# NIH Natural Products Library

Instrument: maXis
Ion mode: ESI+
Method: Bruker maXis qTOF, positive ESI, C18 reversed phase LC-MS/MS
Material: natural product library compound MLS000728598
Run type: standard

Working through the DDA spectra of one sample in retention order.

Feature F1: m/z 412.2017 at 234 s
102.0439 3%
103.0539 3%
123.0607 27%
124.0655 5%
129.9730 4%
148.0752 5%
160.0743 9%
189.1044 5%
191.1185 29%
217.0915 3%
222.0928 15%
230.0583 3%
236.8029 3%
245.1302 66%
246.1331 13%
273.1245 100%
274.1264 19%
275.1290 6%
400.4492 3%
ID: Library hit: O=C(CCC(=O)N1CC2CC(C1)c1cccc(=O)n1C2)NCCc1ccccc1F; C23H26FN3O3; [M+H]+.

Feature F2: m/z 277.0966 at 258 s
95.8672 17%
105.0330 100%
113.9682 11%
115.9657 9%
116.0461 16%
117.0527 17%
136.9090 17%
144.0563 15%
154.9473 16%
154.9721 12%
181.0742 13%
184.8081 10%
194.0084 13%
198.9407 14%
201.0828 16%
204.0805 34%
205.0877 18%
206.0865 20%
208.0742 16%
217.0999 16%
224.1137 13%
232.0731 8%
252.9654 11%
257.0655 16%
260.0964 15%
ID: Ion formula C17H13N2O2+; adduct and structure open. Another ion of the same compound would help confirm this. Estimated probability 0.90.

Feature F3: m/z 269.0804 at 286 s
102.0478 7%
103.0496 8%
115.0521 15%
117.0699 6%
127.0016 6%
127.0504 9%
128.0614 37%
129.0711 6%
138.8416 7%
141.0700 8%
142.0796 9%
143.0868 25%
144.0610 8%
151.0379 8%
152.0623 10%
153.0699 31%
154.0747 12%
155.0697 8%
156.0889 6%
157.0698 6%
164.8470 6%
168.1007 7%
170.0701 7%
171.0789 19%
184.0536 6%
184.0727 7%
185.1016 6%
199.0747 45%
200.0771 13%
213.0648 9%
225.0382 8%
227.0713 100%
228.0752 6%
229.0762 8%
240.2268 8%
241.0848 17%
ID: Ion formula C16H13O4+; adduct and structure open. Estimated probability 0.99.

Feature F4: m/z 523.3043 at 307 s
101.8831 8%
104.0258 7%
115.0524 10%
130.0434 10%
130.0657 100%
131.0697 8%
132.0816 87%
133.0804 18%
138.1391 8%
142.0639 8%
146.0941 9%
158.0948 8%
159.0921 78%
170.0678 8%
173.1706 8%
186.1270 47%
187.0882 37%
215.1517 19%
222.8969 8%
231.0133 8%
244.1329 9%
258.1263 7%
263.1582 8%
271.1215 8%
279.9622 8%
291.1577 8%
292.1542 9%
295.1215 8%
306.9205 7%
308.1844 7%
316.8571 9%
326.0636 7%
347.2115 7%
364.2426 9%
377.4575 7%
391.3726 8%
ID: Tentative composition C33H39N4O2+. Estimated probability 0.59.

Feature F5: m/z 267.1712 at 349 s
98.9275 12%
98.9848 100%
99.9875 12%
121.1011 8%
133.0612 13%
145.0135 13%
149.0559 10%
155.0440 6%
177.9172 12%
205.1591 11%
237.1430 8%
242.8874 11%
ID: C12H28O4P+; most likely C12H27O4P as [M+H]+. No structure assigned. Class: Organic phosphoric acids and derivatives. Estimated probability 0.93.
Possible structures for C12H27O4P [M+H]+ (probability): 0.43 Tributyl phosphate, CCCCOP(=O)(OCCCC)OCCCC; 0.04 Triisobutyl phosphate, CC(C)COP(=O)(OCC(C)C)OCC(C)C; 0.53 none of these
